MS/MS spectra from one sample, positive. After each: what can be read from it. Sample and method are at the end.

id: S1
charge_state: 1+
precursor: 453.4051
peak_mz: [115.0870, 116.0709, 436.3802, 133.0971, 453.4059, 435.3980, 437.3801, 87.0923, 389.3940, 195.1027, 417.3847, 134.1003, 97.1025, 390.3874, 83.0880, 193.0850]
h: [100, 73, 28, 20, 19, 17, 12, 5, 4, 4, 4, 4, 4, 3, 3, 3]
Likely formula C27H52N2O3 ([M+H]+, ion C27H53N2O3+). Likely class: Carboxylic acids and derivatives. Eluted at 7.5 min.
Annotated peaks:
- 87.0923 C4H11N2+
- 115.0870 C5H11N2O+
- 116.0709 C5H10NO2+
- 133.0971 C5H13N2O2+
- 195.1027 C11H15O3+
- 417.3847 C27H49N2O+ (2 H2O lost)
- 436.3802 C27H50NO3+ (NH3 lost)
- 453.4059 C27H53N2O3+ (precursor)

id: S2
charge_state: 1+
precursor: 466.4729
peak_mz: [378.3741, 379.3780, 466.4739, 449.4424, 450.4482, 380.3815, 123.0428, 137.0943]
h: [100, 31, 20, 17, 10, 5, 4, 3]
Likely formula C29H59N3O ([M+H]+, ion C29H60N3O+). Eluted at 6.8 min.
Annotated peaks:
- 378.3741 C25H48NO+ (C4H12N2 lost)
- 466.4739 C29H60N3O+ (precursor)

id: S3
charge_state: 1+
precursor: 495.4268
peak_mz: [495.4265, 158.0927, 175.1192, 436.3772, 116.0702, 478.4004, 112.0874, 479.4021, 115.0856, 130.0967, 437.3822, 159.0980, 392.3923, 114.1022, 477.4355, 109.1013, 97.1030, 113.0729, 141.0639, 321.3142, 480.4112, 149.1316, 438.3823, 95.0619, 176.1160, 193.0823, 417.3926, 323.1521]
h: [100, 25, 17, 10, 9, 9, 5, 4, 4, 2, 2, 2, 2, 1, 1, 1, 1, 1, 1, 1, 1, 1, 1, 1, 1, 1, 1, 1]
Composition C28H55N4O3+; not identified further. Eluted at 7.6 min.
Annotated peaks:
- 109.1013 C8H13+
- 112.0874 C5H10N3+
- 114.1022 C5H12N3+
- 116.0702 C5H10NO2+
- 130.0967 C5H12N3O+
- 158.0927 C6H12N3O2+
- 175.1192 C6H15N4O2+
- 436.3772 C25H48N4O2+•
- 478.4004 C28H52N3O3+ (NH3 lost)
- 495.4265 C28H55N4O3+ (precursor)

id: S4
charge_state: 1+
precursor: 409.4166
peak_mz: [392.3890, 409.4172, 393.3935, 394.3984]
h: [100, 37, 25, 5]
Composition C26H53N2O+; not identified further. Likely class: Fatty Acyls. Eluted at 7.7 min.
Annotated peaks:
- 392.3890 C26H50NO+ (NH3 lost)
- 409.4172 C26H53N2O+ (precursor)

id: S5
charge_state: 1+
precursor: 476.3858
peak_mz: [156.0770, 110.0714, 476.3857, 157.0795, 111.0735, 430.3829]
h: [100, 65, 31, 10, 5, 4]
Composition C28H50N3O3+; not identified further. Eluted at 7.6 min.
Annotated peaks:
- 110.0714 C5H8N3+
- 156.0770 C6H10N3O2+
- 476.3857 C28H50N3O3+ (precursor)

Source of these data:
MS platform: maXis
Sample metadata: method: LC-MS/MS positive mode, maXis Q-ToF; material: synthetic N-acyl amide mixture from C22:1 fatty acid; run type: standard
Study: Synthetic mixtures of acyl amides
Keywords: acyl amides, lipid
